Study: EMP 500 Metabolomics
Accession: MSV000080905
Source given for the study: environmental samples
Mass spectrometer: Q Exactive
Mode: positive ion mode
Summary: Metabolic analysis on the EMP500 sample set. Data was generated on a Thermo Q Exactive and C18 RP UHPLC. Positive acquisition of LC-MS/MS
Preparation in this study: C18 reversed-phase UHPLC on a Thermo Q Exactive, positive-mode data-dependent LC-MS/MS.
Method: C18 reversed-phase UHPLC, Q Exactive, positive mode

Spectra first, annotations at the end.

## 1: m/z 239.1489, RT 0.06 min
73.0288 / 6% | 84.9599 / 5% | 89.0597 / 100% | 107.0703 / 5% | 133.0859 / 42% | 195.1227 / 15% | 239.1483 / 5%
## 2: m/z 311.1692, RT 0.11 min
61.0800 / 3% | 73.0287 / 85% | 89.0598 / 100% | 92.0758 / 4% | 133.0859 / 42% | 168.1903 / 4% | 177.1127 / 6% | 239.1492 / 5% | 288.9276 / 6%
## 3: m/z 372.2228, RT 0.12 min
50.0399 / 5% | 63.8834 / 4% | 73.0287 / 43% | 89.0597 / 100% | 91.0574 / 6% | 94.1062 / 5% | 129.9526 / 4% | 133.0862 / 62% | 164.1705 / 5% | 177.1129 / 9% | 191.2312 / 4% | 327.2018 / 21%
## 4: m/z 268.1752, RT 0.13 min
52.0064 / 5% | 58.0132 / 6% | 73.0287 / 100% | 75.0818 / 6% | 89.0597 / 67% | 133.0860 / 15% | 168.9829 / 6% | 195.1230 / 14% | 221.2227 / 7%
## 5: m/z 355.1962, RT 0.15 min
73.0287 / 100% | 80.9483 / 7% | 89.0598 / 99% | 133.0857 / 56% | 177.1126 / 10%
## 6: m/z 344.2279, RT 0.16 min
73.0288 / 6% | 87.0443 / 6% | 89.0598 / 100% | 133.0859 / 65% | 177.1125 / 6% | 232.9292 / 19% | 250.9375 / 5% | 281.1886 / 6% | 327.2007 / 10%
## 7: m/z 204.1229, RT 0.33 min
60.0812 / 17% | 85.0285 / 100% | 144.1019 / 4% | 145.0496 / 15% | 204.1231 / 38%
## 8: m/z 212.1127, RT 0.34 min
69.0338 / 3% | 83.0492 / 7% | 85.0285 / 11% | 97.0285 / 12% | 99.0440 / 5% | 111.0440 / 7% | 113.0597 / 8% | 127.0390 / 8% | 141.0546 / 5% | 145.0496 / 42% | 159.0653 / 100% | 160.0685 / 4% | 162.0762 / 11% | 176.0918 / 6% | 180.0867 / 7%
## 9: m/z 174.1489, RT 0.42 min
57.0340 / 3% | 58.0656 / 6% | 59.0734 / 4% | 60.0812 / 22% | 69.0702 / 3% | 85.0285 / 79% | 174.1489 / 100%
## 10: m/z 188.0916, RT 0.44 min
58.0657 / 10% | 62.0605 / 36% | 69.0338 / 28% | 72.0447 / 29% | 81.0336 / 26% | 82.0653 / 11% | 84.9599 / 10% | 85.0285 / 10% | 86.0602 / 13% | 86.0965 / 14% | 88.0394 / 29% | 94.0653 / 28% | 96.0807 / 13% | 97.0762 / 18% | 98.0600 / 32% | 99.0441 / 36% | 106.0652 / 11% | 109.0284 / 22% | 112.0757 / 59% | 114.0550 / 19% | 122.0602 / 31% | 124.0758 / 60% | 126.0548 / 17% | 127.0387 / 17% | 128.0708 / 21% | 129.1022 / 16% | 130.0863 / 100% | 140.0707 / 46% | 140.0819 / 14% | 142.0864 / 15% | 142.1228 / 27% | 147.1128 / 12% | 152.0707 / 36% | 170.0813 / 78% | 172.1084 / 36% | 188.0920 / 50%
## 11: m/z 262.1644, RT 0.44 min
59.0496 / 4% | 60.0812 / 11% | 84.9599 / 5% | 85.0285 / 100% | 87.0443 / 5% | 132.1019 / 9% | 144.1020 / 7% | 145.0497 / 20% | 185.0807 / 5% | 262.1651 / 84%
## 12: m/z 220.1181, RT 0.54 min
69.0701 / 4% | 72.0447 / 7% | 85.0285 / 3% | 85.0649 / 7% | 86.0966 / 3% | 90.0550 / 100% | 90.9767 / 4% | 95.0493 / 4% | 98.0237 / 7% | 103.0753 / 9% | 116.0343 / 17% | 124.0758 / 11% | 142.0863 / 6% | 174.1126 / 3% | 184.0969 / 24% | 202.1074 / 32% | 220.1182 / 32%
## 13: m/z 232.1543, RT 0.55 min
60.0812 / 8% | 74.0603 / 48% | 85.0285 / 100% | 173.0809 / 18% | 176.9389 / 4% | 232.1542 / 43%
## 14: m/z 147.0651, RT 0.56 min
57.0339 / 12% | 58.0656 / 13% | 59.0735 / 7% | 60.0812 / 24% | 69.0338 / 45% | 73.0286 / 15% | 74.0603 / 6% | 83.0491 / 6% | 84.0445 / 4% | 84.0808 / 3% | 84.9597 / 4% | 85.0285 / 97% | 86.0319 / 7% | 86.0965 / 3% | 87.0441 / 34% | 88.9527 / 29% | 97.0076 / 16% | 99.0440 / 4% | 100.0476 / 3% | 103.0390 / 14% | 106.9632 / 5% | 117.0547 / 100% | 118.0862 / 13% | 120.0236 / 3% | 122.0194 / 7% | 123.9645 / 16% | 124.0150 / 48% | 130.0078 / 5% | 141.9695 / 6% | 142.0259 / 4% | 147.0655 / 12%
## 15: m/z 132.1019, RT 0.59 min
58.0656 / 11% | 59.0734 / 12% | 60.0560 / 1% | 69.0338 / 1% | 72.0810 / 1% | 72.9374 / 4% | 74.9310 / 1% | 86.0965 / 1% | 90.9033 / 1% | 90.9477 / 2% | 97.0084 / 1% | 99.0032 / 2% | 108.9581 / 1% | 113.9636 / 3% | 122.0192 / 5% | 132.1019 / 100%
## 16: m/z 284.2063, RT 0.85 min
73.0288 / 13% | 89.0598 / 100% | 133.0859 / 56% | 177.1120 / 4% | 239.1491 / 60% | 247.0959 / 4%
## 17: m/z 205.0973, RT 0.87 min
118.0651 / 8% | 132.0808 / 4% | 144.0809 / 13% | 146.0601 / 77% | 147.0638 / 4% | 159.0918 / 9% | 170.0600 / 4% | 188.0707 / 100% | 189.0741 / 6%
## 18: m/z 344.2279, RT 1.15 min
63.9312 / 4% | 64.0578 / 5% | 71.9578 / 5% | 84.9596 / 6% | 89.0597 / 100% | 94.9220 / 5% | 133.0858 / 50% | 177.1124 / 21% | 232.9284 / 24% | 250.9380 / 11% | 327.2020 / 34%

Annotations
1 (239.1489): Ion formula C10H23O6+; adduct and structure open. Class: Organooxygen compounds.
Peak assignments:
73.0288 C3H5O2+
89.0597 C4H9O2+
107.0703 C4H11O3+
133.0859 C6H13O3+
195.1227 C8H19O5+
239.1483 C10H23O6+ (precursor)
2 (311.1692): Ion C13H27O8+, likely [M+H]+ of C13H26O8; structure open. Class: Carboxylic acids and derivatives.
Structure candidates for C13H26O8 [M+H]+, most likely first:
O=COCCOCCOCCOCCOCCOCCO, p=0.58
O=C(O)CCOCCOCCOCCOCCOCCO, p=0.03
something else, p=0.39
Peak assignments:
73.0287 C3H5O2+
89.0598 C4H9O2+
133.0859 C6H13O3+
177.1127 C8H17O4+
239.1492 C10H23O6+
3 (372.2228): Ion C15H34NO9+, likely [M+NH4]+ of C15H30O9; structure open. Class: Carboxylic acids and derivatives. (p = 0.98).
Structure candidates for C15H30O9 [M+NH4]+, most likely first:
O=COCCOCCOCCOCCOCCOCCOCCO (in silico), p=0.22
O=C(O)CCOCCOCCOCCOCCOCCOCCO, p=0.05
something else, p=0.73
Peak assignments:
73.0287 C3H5O2+
89.0597 C4H9O2+
133.0862 C6H13O3+
177.1129 C8H17O4+
327.2018 C14H31O8+
4 (268.1752): Ion C11H26NO6+, likely [M+NH4]+ of C11H22O6; structure open. (p = 0.97).
Structure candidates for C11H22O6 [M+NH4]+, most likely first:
CCOCCOCCOCCOCCOC=O (in silico), p=0.10
3-[2-[2-[2-(2-hydroxyethoxy)ethoxy]ethoxy]ethoxy]propanal, O=CCCOCCOCCOCCOCCO, p=0.09
2-[2-[2-[2-(oxiran-2-ylmethoxy)ethoxy]ethoxy]ethoxy]ethanol, OCCOCCOCCOCCOCC1CO1, p=0.04
something else, p=0.77
Peak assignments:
73.0287 C3H5O2+
89.0597 C4H9O2+
133.0860 C6H13O3+
195.1230 C8H19O5+
5 (355.1962): Ion C15H31O9+, likely [M+H]+ of C15H30O9; structure open. Class: Carboxylic acids and derivatives.
Structure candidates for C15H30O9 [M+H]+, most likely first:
O=COCCOCCOCCOCCOCCOCCOCCO (in silico), p=0.22
something else, p=0.78
Peak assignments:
73.0287 C3H5O2+
89.0598 C4H9O2+
133.0857 C6H13O3+
177.1126 C8H17O4+
6 (344.2279): [M+NH4]+ of C14H30O8: heptaethylene glycol, OCCOCCOCCOCCOCCOCCOCCO. Class: Organooxygen compounds.
Structure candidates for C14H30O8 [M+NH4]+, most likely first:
heptaethylene glycol, OCCOCCOCCOCCOCCOCCOCCO, p=0.94
something else, p=0.06
Peak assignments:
73.0288 C3H5O2+
87.0443 C4H7O2+
89.0598 C4H9O2+ (*CCOCCO)
133.0859 C6H13O3+ (*CCOCCOCCO)
177.1125 C8H17O4+ (*CCOCCOCCOCCO)
327.2007 C14H31O8+
7 (204.1229): Ion formula C9H18NO4+; adduct and structure open. Class: Carboxylic acids and derivatives. (p = 1.00).
Peak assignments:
60.0812 C3H10N+
85.0285 C4H5O2+
145.0496 C6H9O4+
204.1231 C9H18NO4+ (precursor)
8 (212.1127): Ion C7H18NO6+, likely [M+NH4]+ of C7H14O6; structure open.
Structure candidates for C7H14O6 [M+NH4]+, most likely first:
Methyl beta-galactoside, COC1OC(CO)C(O)C(O)C1O, p=0.17
3-O-Methyl-d-glucose, COC(C(O)C=O)C(O)C(O)CO, p=0.08
3-O-Methyl-Beta-Glucopyranose, COC1C(O)C(O)OC(CO)C1O, p=0.05
3,4,5,6,7-pentahydroxyheptanal, O=CCC(O)C(O)C(O)C(O)CO, p=0.04
something else, p=0.66
Peak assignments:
83.0492 C5H7O+
85.0285 C4H5O2+
97.0285 C5H5O2+
99.0440 C5H7O2+
111.0440 C6H7O2+
113.0597 C6H9O2+
127.0390 C6H7O3+
141.0546 C7H9O3+
145.0496 C6H9O4+
159.0653 C7H11O4+
162.0762 C6H12NO4+
176.0918 C7H14NO4+
180.0867 C6H14NO5+
9 (174.1489): Ion formula C9H20NO2+; adduct and structure open.
Peak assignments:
58.0656 C3H8N+
60.0812 C3H10N+
69.0702 C5H9+
85.0285 C4H5O2+
174.1489 C9H20NO2+ (precursor)
10 (188.0916): Ion formula C8H14NO4+; adduct and structure open.
Peak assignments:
58.0657 C3H8N+
62.0605 C2H8NO+
69.0338 C4H5O+
72.0447 C3H6NO+
81.0336 C5H5O+
82.0653 C5H8N+
85.0285 C4H5O2+
86.0602 C4H8NO+
86.0965 C5H12N+
88.0394 C3H6NO2+
94.0653 C6H8N+
96.0807 C6H10N+
98.0600 C5H8NO+
99.0441 C5H7O2+
106.0652 C7H8N+
109.0284 C6H5O2+
112.0757 C6H10NO+
114.0550 C5H8NO2+
122.0602 C7H8NO+
124.0758 C7H10NO+
126.0548 C6H8NO2+
127.0387 C6H7O3+
128.0708 C6H10NO2+
130.0863 C6H12NO2+
140.0707 C7H10NO2+
142.0864 C7H12NO2+
152.0707 C8H10NO2+
170.0813 C8H12NO3+
188.0920 C8H14NO4+ (precursor)
11 (262.1644): Fragments are those of a acylcarnitine. Mass fits CAR 5:0;O, C12H23NO5, as [M+H]+. Only the carbons, unsaturation and extra oxygens of the chain are known.
Peak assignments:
59.0496 C3H7O+
60.0812 C3H10N+
85.0285 C4H5O2+
87.0443 C4H7O2+
132.1019 C6H14NO2+
144.1020 C7H14NO2+
145.0497 C6H9O4+
185.0807 C9H13O4+
262.1651 C12H24NO5+ (precursor)
12 (220.1181): [M+H]+ of pantothenic acid (C9H17NO5); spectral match. CC(C)(CO)C(O)C(=O)NCCC(=O)O. (Organic oxygen compounds > Organooxygen compounds).
Peak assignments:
69.0701 C5H9+
72.0447 C3H6NO+
85.0649 C5H9O+
86.0966 C5H12N+
90.0550 C3H8NO2+
95.0493 C6H7O+
98.0237 C4H4NO2+
103.0753 C5H11O2+ (*C(O)C(C)(C)CO)
116.0343 C4H6NO3+ (*C(=O)NCCC(=O)O)
124.0758 C7H10NO+
142.0863 C7H12NO2+
174.1126 C8H16NO3+
184.0969 C9H14NO3+
202.1074 C9H16NO4+
220.1182 C9H18NO5+ (precursor)
13 (232.1543): Level 3: CAR 4:0 | C11H21NO4 | [M+H]+. The spectrum gives chain length, not branching or attachment site.
Peak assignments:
60.0812 C3H10N+
74.0603 C3H8NO+
85.0285 C4H5O2+
173.0809 C8H13O4+
232.1542 C11H22NO4+ (precursor)
14 (147.0651): Ion formula C6H11O4+; adduct and structure open.
Peak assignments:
57.0339 C3H5O+
69.0338 C4H5O+
73.0286 C3H5O2+
83.0491 C5H7O+
85.0285 C4H5O2+
87.0441 C4H7O2+
103.0390 C4H7O3+
117.0547 C5H9O3+
147.0655 C6H11O4+ (precursor)
15 (132.1019): Ion formula C6H14NO2+; adduct and structure open.
Peak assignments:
58.0656 C3H8N+
69.0338 C4H5O+
72.0810 C4H10N+
86.0965 C5H12N+
132.1019 C6H14NO2+ (precursor)
16 (284.2063): Ion C12H30NO6+, likely [M+NH4]+ of C12H26O6; structure open. Class: Organooxygen compounds. (p = 0.92).
Structure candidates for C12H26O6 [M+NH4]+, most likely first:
3,6,9,12,15-Pentaoxaheptadecan-1-ol, CCOCCOCCOCCOCCOCCO, p=0.54
something else, p=0.46
Peak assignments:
73.0288 C3H5O2+
89.0598 C4H9O2+
133.0859 C6H13O3+
239.1491 C10H23O6+
17 (205.0973): C11H12N2O2, seen as [M+H]+. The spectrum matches Tryptophan, NC(Cc1c[nH]c2ccccc12)C(=O)O (MSI level 2). Ambiguous: O=C(O)CNCc1c[nH]c2ccccc12 fits too. Belongs to Indoles and derivatives.
Peak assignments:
118.0651 C8H8N+
132.0808 C9H10N+
144.0809 C10H10N+
146.0601 C9H8NO+
159.0918 C10H11N2+
170.0600 C11H8NO+
188.0707 C11H10NO2+
18 (344.2279): [M+NH4]+ of C14H30O8: heptaethylene glycol, OCCOCCOCCOCCOCCOCCOCCO. Class: Organooxygen compounds.
Structure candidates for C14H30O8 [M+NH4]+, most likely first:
heptaethylene glycol, OCCOCCOCCOCCOCCOCCOCCO, p=0.93
something else, p=0.07
Peak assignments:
89.0597 C4H9O2+ (*CCOCCO)
133.0858 C6H13O3+ (*CCOCCOCCO)
177.1124 C8H17O4+ (*CCOCCOCCOCCO)
327.2020 C14H31O8+
